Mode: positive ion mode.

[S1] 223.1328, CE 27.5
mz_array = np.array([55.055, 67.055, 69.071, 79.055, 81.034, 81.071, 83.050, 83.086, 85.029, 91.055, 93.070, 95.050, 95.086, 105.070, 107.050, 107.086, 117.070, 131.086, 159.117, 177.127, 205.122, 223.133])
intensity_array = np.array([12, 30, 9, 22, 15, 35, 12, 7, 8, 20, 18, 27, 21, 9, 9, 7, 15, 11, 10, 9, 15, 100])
ion = ["C4H7+", "C5H7+", "C5H9+", "C6H7+", "C5H5O+", "C6H9+", "C5H7O+", "C6H11+", "C4H5O2+", "C7H7+", "C7H9+", "C6H7O+", "C7H11+", "C8H9+", "C7H7O+", "C8H11+", "C9H9+", "C10H11+", "C12H15+", "C12H17O+", "C13H17O2+", "precursor"]
-> Ion formula C13H19O3+; adduct and structure open. Estimated probability 1.00.

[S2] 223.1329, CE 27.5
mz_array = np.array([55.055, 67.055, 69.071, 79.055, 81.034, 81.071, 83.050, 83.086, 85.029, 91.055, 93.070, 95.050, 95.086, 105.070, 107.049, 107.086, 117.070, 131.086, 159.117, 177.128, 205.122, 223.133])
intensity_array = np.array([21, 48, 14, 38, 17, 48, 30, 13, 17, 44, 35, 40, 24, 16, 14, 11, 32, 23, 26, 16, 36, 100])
ion = ["C4H7+", "C5H7+", "C5H9+", "C6H7+", "C5H5O+", "C6H9+", "C5H7O+", "C6H11+", "C4H5O2+", "C7H7+", "C7H9+", "C6H7O+", "C7H11+", "C8H9+", "C7H7O+", "C8H11+", "C9H9+", "C10H11+", "C12H15+", "C12H17O+", "C13H17O2+", "precursor"]
-> Ion formula C13H19O3+; adduct and structure open. Estimated probability 1.00.

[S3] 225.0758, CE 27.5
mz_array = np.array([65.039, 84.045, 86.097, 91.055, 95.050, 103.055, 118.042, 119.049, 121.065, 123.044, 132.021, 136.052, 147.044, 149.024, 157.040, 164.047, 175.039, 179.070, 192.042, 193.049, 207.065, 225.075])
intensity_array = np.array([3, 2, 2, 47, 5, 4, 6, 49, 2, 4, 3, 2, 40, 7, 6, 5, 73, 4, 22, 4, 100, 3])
ion = ["C5H5+", "", "", "C7H7+ benzyl/tropylium", "C6H7O+", "C8H7+", "", "C8H7O+", "", "C7H7O2+", "", "", "C9H7O2+ coumaroyl acylium", "C8H5O3+", "", "", "C10H7O3+", "C10H11O3+", "C10H8O4+•", "", "C11H11O4+", "precursor"]
-> [M+H]+ of Sinapic acid (C11H12O5); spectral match. COc1cc(C=CC(=O)O)cc(OC)c1O No standard was run, so an isomer is possible.

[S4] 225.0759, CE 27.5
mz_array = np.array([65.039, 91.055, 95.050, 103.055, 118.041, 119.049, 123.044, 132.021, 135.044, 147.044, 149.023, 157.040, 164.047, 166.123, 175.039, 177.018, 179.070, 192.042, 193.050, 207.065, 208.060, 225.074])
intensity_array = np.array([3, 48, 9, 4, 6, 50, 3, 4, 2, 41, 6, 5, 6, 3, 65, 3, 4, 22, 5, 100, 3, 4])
ion = ["C5H5+", "C7H7+ benzyl/tropylium", "C6H7O+", "C8H7+", "", "C8H7O+", "C7H7O2+", "", "C8H7O2+", "C9H7O2+ coumaroyl acylium", "C8H5O3+", "", "", "", "C10H7O3+", "C9H5O4+", "C10H11O3+", "C10H8O4+•", "", "C11H11O4+", "", "precursor"]
-> Sinapic acid, C11H12O5, [M+H]+, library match (level 2). SMILES COc1cc(C=CC(=O)O)cc(OC)c1O.

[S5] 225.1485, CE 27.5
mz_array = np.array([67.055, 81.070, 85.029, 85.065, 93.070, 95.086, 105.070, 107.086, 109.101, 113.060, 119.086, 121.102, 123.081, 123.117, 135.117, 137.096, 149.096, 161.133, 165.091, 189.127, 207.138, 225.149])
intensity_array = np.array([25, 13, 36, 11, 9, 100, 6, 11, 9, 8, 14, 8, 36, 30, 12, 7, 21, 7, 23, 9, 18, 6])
ion = ["C5H7+", "C6H9+", "C4H5O2+", "C5H9O+", "C7H9+", "C7H11+", "C8H9+", "C8H11+", "C8H13+", "C6H9O2+", "C9H11+", "C9H13+", "C8H11O+", "C9H15+", "C10H15+", "C9H13O+", "C10H13O+", "C12H17+", "C10H13O2+", "C13H17O+", "C13H19O2+", "precursor"]
-> Ion formula C13H21O3+; adduct and structure open. Estimated probability 1.00.

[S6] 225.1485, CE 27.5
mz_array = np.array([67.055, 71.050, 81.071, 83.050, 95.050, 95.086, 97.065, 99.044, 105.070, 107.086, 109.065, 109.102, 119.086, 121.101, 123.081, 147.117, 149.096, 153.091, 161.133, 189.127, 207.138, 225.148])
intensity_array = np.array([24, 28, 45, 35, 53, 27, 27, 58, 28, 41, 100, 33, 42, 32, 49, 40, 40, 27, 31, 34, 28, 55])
ion = ["C5H7+", "C4H7O+", "C6H9+", "C5H7O+", "C6H7O+", "C7H11+", "C6H9O+", "C5H7O2+", "C8H9+", "C8H11+", "C7H9O+", "C8H13+", "C9H11+", "C9H13+", "C8H11O+", "C11H15+", "C10H13O+", "C9H13O2+", "C12H17+", "C13H17O+", "C13H19O2+", "precursor"]
-> Ion C13H21O3+, likely [M+H]+ of C13H20O3; structure open. Estimated probability 0.84.

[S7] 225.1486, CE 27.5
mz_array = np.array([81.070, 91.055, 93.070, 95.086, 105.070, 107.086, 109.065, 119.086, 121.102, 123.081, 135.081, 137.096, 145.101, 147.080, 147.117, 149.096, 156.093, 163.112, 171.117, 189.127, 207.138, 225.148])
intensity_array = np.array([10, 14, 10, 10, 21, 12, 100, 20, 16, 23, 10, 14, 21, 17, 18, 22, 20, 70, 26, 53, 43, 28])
ion = ["C6H9+", "C7H7+", "C7H9+", "C7H11+", "C8H9+", "C8H11+", "C7H9O+", "C9H11+", "C9H13+", "C8H11O+", "C9H11O+", "", "C11H13+", "C10H11O+", "C11H15+", "C10H13O+", "", "C11H15O+", "C13H15+", "C13H17O+", "C13H19O2+", "precursor"]
-> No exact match. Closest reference: Dihydroartemisinin, CC1CCC2C(C)C(O)OC3OC4(C)CCC1C32OO4 ([M+H-H2O]+ 267.1591), shifted by -42.0106 (-C2H2O). That gives C13H21O3+. The link is tentative.

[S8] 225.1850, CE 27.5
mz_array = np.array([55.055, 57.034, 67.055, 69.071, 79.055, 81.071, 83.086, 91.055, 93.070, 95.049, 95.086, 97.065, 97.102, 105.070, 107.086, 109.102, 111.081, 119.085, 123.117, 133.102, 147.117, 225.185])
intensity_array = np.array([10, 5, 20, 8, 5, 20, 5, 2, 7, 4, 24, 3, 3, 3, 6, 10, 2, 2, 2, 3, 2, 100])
ion = ["C4H7+", "C3H5O+", "C5H7+", "C5H9+", "C6H7+", "C6H9+", "C6H11+", "C7H7+", "C7H9+", "C6H7O+", "C7H11+", "C6H9O+", "C7H13+", "C8H9+", "C8H11+", "C8H13+", "C7H11O+", "C9H11+", "C9H15+", "", "C11H15+", "precursor"]
-> Ion formula C14H25O2+; adduct and structure open. Estimated probability 1.00.

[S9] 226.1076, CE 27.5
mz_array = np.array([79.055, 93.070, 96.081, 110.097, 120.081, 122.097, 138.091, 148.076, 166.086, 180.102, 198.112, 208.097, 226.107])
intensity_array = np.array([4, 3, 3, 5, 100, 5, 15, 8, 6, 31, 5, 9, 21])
ion = ["C6H7+", "C7H9+", "", "", "C8H10N+", "", "", "", "C9H12NO2+", "C10H14NO2+", "", "C11H14NO3+", "precursor"]
-> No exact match. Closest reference: N-lactoyl-phenylalanine, CC(O)C(=O)NC(Cc1ccccc1)C(=O)O ([M+H]+ 238.1074), shifted by -12.0000 (-C). Likely C11H15NO4, observed as [M+H]+. Treat the relationship as a lead only.

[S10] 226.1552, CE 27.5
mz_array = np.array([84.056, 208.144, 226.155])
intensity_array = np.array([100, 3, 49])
ion = ["C3H6N3+", "", "precursor"]
-> Ion C11H20N3O2+, likely [M+H]+ of C11H19N3O2; structure open. Estimated probability 0.92.

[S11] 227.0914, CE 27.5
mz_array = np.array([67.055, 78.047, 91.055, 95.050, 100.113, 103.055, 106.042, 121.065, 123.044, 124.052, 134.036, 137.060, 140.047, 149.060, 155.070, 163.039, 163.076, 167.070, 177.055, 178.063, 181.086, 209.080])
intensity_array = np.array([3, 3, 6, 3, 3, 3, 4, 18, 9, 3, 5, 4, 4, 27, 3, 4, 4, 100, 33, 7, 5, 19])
ion = ["", "", "C7H7+", "", "", "", "", "C8H9O+", "C7H7O2+", "", "", "", "", "C9H9O2+", "", "", "", "C9H11O3+", "C10H9O3+", "", "C10H13O3+", "C11H13O4+"]
-> Ion C11H15O5+, likely [M+H]+ of C11H14O5; structure open. Estimated probability 0.95.

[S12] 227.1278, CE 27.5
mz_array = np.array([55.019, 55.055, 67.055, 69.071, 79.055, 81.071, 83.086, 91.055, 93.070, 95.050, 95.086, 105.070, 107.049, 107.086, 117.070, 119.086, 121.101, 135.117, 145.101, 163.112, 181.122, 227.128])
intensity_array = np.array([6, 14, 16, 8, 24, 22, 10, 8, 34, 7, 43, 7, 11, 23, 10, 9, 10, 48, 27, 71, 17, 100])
ion = ["C3H3O+", "C4H7+", "C5H7+", "C5H9+", "C6H7+", "C6H9+", "C6H11+", "C7H7+", "C7H9+", "C6H7O+", "C7H11+", "C8H9+", "C7H7O+", "C8H11+", "C9H9+", "C9H11+", "C9H13+", "C10H15+", "C11H13+", "C11H15O+", "C11H17O2+", "precursor"]
-> Ion C12H19O4+, likely [M+H]+ of C12H18O4; structure open. Estimated probability 0.91.

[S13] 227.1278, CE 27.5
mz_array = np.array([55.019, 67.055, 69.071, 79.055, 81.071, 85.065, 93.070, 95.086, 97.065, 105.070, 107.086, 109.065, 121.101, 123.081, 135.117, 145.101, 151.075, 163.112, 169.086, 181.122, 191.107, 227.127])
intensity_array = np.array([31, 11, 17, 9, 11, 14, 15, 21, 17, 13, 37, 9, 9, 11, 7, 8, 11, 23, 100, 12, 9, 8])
ion = ["C3H3O+", "C5H7+", "C5H9+", "C6H7+", "C6H9+", "C5H9O+", "C7H9+", "C7H11+", "C6H9O+", "C8H9+", "C8H11+", "C7H9O+", "C9H13+", "C8H11O+", "C10H15+", "C11H13+", "C9H11O2+", "C11H15O+", "C9H13O3+", "C11H17O2+", "C12H15O2+", "precursor"]
-> Ion C12H19O4+, likely [M+H]+ of C12H18O4; structure open. Estimated probability 0.91.

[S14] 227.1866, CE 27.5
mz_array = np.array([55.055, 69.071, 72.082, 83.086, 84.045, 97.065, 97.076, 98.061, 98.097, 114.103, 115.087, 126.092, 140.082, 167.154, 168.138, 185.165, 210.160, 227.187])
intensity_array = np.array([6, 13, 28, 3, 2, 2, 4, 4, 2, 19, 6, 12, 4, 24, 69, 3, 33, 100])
ion = ["C4H7+", "C5H9+", "C4H10N+", "", "", "", "C5H9N2+", "C5H8NO+", "", "C5H12N3+", "C5H11N2O+", "C7H12NO+", "C6H10N3O+", "C10H19N2+", "C10H18NO+", "C10H21N2O+", "C11H20N3O+", "precursor"]
-> Ion C11H23N4O+, likely [M+H]+ of C11H22N4O; structure open. Estimated probability 0.97.
Ranked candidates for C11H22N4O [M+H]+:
0.17 C=CCCCC(=O)NCCCCNC(=N)N (in silico)
0.83 other

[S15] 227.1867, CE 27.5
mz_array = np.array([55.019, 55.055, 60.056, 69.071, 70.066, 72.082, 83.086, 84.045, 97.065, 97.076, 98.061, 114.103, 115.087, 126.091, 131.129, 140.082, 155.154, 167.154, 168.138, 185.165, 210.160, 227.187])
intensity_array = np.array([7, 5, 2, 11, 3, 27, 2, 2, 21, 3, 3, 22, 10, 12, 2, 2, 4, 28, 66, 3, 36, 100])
ion = ["", "", "", "C5H9+", "", "C4H10N+", "", "", "C6H9O+", "C5H9N2+", "", "C5H12N3+", "C5H11N2O+", "C7H12NO+", "", "", "", "C10H19N2+", "C10H18NO+", "C10H21N2O+", "C11H20N3O+", "precursor"]
-> Level 3: related to the [M+H]+ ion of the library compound, CCCCCCC(=O)NCCCCN=C(N)N, with -CH4 (-16.0313 Da). Ion C11H23N4O+, neutral C11H22N4O. The scaffold is a hypothesis.

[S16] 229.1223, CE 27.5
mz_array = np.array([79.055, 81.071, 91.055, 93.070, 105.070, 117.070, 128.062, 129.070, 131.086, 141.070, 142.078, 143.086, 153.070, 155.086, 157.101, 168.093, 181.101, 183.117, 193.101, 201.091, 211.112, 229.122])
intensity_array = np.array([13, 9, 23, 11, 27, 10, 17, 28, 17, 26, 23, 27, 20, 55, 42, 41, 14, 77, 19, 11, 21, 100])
ion = ["C6H7+", "C6H9+", "C7H7+", "C7H9+", "C8H9+", "C9H9+", "C10H8+•", "C10H9+", "C10H11+", "C11H9+", "C11H10+•", "C11H11+", "C12H9+", "C12H11+", "C12H13+", "C13H12+•", "C14H13+", "C14H15+", "C15H13+", "C13H13O2+", "C15H15O+", "precursor"]
-> Ion formula C15H17O2+; adduct and structure open. Estimated probability 1.00.

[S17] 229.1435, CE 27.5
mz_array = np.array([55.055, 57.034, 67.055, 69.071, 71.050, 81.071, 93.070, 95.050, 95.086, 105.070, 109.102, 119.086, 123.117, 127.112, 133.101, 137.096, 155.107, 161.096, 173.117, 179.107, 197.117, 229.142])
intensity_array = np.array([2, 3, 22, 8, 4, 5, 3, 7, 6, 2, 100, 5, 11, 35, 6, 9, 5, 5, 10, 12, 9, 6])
ion = ["", "", "C5H7+", "C5H9+", "", "C6H9+", "", "C6H7O+", "C7H11+", "", "C8H13+", "C9H11+", "C9H15+", "C8H15O+", "C10H13+", "C9H13O+", "C9H15O2+", "C11H13O+", "C9H17O3+", "C11H15O2+", "C11H17O3+", "precursor"]
-> Ion C12H21O4+, likely [M+H]+ of C12H20O4; structure open. Estimated probability 0.99.

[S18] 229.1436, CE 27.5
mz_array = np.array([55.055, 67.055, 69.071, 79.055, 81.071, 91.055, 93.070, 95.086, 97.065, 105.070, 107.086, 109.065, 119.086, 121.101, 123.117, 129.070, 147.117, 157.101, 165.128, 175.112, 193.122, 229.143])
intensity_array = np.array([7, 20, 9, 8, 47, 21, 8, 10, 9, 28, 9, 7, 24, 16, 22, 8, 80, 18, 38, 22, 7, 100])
ion = ["C4H7+", "C5H7+", "C5H9+", "C6H7+", "C6H9+", "C7H7+", "C7H9+", "C7H11+", "C6H9O+", "C8H9+", "C8H11+", "C7H9O+", "C9H11+", "C9H13+", "C9H15+", "C10H9+", "C11H15+", "C12H13+", "C11H17O+", "C12H15O+", "C12H17O2+", "precursor"]
-> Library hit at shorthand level: FA 12:2;O2 | C12H20O4 | [M+H]+.

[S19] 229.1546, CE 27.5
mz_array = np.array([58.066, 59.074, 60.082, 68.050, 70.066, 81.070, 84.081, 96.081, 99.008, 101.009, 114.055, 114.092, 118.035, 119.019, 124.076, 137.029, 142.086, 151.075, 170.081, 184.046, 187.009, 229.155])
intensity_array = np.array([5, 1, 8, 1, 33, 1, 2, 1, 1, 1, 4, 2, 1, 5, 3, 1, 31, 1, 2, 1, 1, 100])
ion = ["C3H8N+", "", "C3H10N+", "C4H6N+", "C4H8N+", "", "C5H10N+", "", "", "", "C5H8NO2+", "C6H12NO+", "", "", "C7H10NO+", "", "C7H12NO2+", "", "C8H12NO3+", "", "", "precursor"]
-> Ion formula C11H21N2O3+; adduct and structure open. Estimated probability 1.00.
Ranked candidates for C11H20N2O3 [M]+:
0.30 Tmap, CC(C(=O)N1CCCC1C(=O)[O-])[N+](C)(C)C
0.70 other

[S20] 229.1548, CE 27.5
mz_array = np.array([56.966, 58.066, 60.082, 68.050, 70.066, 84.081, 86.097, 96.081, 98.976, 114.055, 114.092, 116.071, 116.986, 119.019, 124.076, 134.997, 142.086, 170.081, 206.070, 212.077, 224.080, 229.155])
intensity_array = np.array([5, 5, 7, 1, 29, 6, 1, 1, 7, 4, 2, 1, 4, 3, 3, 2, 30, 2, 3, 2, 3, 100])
ion = ["", "C3H8N+", "C3H10N+", "", "C4H8N+", "C5H10N+", "C5H12N+", "C6H10N+", "", "C5H8NO2+", "C6H12NO+", "C5H10NO2+", "", "", "C7H10NO+", "", "C7H12NO2+", "C8H12NO3+", "", "", "", "precursor"]
-> Ion formula C11H21N2O3+; adduct and structure open. Class: Carboxylic acids and derivatives. Estimated probability 1.00.
Ranked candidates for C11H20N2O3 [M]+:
0.30 Tmap, CC(C(=O)N1CCCC1C(=O)[O-])[N+](C)(C)C
0.70 other

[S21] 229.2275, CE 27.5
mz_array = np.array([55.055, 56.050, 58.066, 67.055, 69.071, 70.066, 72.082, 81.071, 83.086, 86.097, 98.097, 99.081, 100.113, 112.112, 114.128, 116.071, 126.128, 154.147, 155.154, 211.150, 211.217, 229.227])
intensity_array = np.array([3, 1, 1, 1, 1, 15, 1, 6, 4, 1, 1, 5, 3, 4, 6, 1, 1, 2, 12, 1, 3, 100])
ion = ["C4H7+", "", "", "C5H7+", "C5H9+", "C4H8N+", "C4H10N+", "C6H9+", "C6H11+", "C5H12N+", "C6H12N+", "C6H11O+", "C6H14N+", "C7H14N+", "C7H16N+", "", "C8H16N+", "", "C9H19N2+", "", "C13H27N2+", "precursor"]
-> Ion C13H29N2O+, likely [M+H]+ of C13H28N2O; structure open. Estimated probability 0.96.

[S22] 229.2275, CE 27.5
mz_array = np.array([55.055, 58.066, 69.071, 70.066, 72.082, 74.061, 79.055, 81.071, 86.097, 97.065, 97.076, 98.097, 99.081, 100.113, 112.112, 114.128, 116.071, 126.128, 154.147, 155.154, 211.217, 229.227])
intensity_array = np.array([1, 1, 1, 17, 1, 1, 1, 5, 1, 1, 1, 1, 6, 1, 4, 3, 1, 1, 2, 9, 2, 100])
ion = ["C4H7+", "C3H8N+", "C5H9+", "C4H8N+", "C4H10N+", "C3H8NO+", "C6H7+", "C6H9+", "C5H12N+", "C6H9O+", "C5H9N2+", "C6H12N+", "C6H11O+", "C6H14N+", "C7H14N+", "C7H16N+", "", "C8H16N+", "", "C9H19N2+", "C13H27N2+", "precursor"]
-> Ion C13H29N2O+, likely [M+H]+ of C13H28N2O; structure open. Estimated probability 0.96.

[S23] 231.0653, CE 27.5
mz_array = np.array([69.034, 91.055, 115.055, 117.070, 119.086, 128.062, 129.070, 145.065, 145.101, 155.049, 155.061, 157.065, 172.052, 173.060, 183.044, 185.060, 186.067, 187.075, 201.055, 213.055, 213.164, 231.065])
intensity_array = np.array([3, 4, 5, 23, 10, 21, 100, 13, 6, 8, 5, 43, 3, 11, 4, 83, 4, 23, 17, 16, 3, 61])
ion = ["", "C7H7+", "C9H7+", "C9H9+", "", "C10H8+•", "C10H9+", "C10H9O+", "", "C11H7O+", "", "C11H9O+", "", "C11H9O2+", "C12H7O2+", "C12H9O2+", "", "C12H11O2+", "C12H9O3+", "C13H9O3+", "", "precursor"]
-> Ion formula C13H11O4+; adduct and structure open. Estimated probability 1.00.
Ranked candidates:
0.27 O=C1OCC2C1Cc1cc3c(cc1C2O)OCO3 as [M+H-H2O]+
0.07 O=C1OCC2Cc3cc4c(cc3C=C12)OCO4 as [M+H]+ (in silico)
0.66 other

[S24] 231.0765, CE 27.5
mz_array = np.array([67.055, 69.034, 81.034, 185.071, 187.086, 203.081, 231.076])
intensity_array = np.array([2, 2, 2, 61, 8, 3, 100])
ion = ["", "", "", "C11H9N2O+", "C11H11N2O+", "C11H11N2O2+", "precursor"]
-> Ion C12H11N2O3+, likely [M+H]+ of C12H10N2O3; structure open. Estimated probability 0.82.
Ranked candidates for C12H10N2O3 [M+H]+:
0.15 O=C1NC(C(=O)O)Cc2c[nH]c3cccc1c23
0.11 O=C1NC(C(=O)O)Cc2c1[nH]c1ccccc21
0.74 other

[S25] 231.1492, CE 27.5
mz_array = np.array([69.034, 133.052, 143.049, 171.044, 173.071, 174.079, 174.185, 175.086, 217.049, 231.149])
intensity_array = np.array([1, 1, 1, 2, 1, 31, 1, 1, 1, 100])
ion = ["", "", "", "", "", "C10H10N2O+•", "", "", "", "precursor"]
-> Ion C14H19N2O+, likely [M+H]+ of C14H18N2O; structure open. Estimated probability 0.97.
Ranked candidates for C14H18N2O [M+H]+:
0.22 4-methyl-3-pentyl-2H-2,7-naphthyridin-1-one, CCCCCc1nc(O)c2cnccc2c1C
0.03 5-amino-3-pentyl-2H-isoquinolin-1-one, CCCCCc1cc2c(N)cccc2c(=O)[nH]1
0.75 other

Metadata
Study organism: Rostellularia procumbens
Acquired on: Q Exactive
Title: Reference metabolome of Rostellularia procumbens, several tissues, redundant spectra removed
